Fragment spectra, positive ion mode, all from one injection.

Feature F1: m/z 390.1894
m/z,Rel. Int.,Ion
235.1195,100,C11H15N4O2+
110.0718,58,C5H8N3+
156.0773,50,C6H10N3O2+
354.1683,33,C17H20N7O2+ (2 H2O lost)
253.1302,21,C11H17N4O3+
70.0660,18,C4H8N+
390.1895,7,C17H24N7O4+ (precursor)
372.1790,6,C17H22N7O3+ (H2O lost)
Call: C17H24N7O4+; most likely C17H23N7O4 as [M+H]+. No structure assigned. Likely class: Carboxylic acids and derivatives. (p = 0.98). It comes off at 1.0 min.
Structure candidates for C17H23N7O4 [M+H]+, most likely first: NC(Cc1cnc[nH]1)C(=O)N1CCCC1C(=O)NC(Cc1cnc[nH]1)C(=O)O 0.13; O=C(O)C(Cc1cnc[nH]1)NC(=O)C(Cc1cnc[nH]1)NC(=O)C1CCCN1 0.10; not listed 0.77

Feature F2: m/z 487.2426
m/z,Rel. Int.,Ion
235.1193,100,C11H15N4O2+
253.1302,95,C11H17N4O3+
156.0774,50,C6H10N3O2+
110.0718,39,C5H8N3+
166.0619,22,C7H8N3O2+
70.0661,21,C4H8N+
207.1245,9,
487.2419,8,C22H31N8O5+ (precursor)
162.1028,5,C9H12N3+
Call: C22H31N8O5+; most likely C22H30N8O5 as [M+H]+. No structure assigned. Likely class: Polypeptides. (p = 1.00). It comes off at 1.0 min.
Structure candidates for C22H30N8O5 [M+H]+, most likely first: O=C(O)C(Cc1cnc[nH]1)NC(=O)C1CCCN1C(=O)C(Cc1cnc[nH]1)NC(=O)C1CCCN1 (in silico) 0.19; not listed 0.81

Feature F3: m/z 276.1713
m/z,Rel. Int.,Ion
259.1448,100,C15H19N2O2+ (NH3 lost)
276.1712,71,C15H22N3O2+ (precursor)
120.0813,49,C8H10N+
259.1083,24,
84.0816,23,C5H10N+
231.1138,20,C13H15N2O2+ (C2H7N lost)
231.1503,19,C14H19N2O+ (CH3NO lost)
175.0871,18,C10H11N2O+
91.0549,12,C7H7+
129.1024,11,C6H13N2O+
203.0822,10,C11H11N2O2+ (C4H11N lost)
186.0918,8,C12H12NO+ (C3H10N2O lost)
84.0452,8,C4H6NO+
130.0656,7,C9H8N+
Call: Tentative composition C15H22N3O2+. (p = 0.58). It comes off at 3.1 min.
Structure candidates for C15H21N3O2 [M+H]+, most likely first: 3-(4-aminobutyl)-6-benzylpiperazine-2,5-dione, NCCCCC1NC(=O)C(Cc2ccccc2)NC1=O 0.38; not listed 0.62

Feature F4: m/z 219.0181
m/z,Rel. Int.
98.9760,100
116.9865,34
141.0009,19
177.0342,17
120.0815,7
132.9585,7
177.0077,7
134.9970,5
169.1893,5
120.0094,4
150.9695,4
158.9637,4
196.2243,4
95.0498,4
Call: Unassigned. It comes off at 3.2 min.

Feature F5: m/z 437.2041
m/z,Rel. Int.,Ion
203.1032,100,C8H15N2O4+
70.0660,56,C4H8N+
136.0761,23,C8H10NO+
207.1133,15,C11H15N2O2+
156.0771,13,C6H10N3O2+
110.0718,10,C5H8N3+
Call: C20H29N4O7+; most likely C20H28N4O7 as [M+H]+. No structure assigned. Likely class: Polypeptides. (p = 0.99). It comes off at 3.5 min.
Structure candidates for C20H28N4O7 [M+H]+, most likely first: CC(NC(=O)C(N)Cc1ccc(O)cc1)C(=O)N1CCCC1C(=O)NC(CO)C(=O)O (in silico) 0.10; CC(N)C(=O)NC(Cc1ccc(O)cc1)C(=O)N1CCCC1C(=O)NC(CO)C(=O)O (in silico) 0.06; not listed 0.84

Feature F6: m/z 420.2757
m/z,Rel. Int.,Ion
70.0660,100,C4H8N+
129.0706,33,C10H9+
86.0971,31,C5H12N+
105.0706,29,C8H9+
131.0859,23,C10H11+
133.1015,23,C10H13+
117.0703,23,C9H9+
110.0717,19,
367.2275,19,C24H31O3+ (2 H2O + NH3 lost)
95.0862,18,C7H11+
183.0808,18,C13H11O+
157.1015,10,C12H13+
79.0551,10,C6H7+
173.0965,10,C12H13O+
349.2169,10,C24H29O2+ (H9NO3 lost)
72.0816,10,C4H10N+
171.1172,9,C13H15+
91.0550,8,C7H7+
81.0707,8,C6H9+
93.0705,8,C7H9+
181.1017,8,C14H13+
136.0763,8,C8H10NO+
Call: Composition C24H38NO5+; not identified further. (p = 0.94). It comes off at 3.6 min.

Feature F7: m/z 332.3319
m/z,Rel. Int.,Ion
332.3320,100,C23H42N+ (precursor)
91.0549,43,C7H7+
240.2691,26,C16H34N+ (C7H8 lost)
211.1192,19,
128.0824,18,
86.0973,14,C5H12N+
58.0661,13,C3H8N+
70.0660,13,C4H8N+
212.1229,12,
290.1097,10,
129.0856,10,
95.0609,7,
106.0505,4,
110.0717,4,
121.0291,4,
96.0643,3,
247.1039,3,
282.0310,3,
157.0962,3,
137.1817,2,
145.0876,2,
167.1253,2,
Call: Composition C23H42N+; not identified further. Likely class: Benzene and substituted derivatives. (p = 1.00). It comes off at 3.6 min.

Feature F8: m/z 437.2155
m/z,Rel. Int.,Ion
156.0772,100,C6H10N3O2+
110.0718,75,C5H8N3+
86.0972,25,C5H12N+
437.2166,19,C19H29N6O6+ (precursor)
70.0659,13,C4H8N+
Call: Composition C19H29N6O6+; not identified further. Likely class: Polypeptides. (p = 0.96). It comes off at 3.7 min.

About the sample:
Species: Pseudomonas fluorescens
MS platform: Q Exactive
Preparation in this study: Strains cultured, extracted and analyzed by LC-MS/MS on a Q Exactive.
Strain: FW300-N2E3
Study: Tiny Earth JGI strains Batch 1
MassIVE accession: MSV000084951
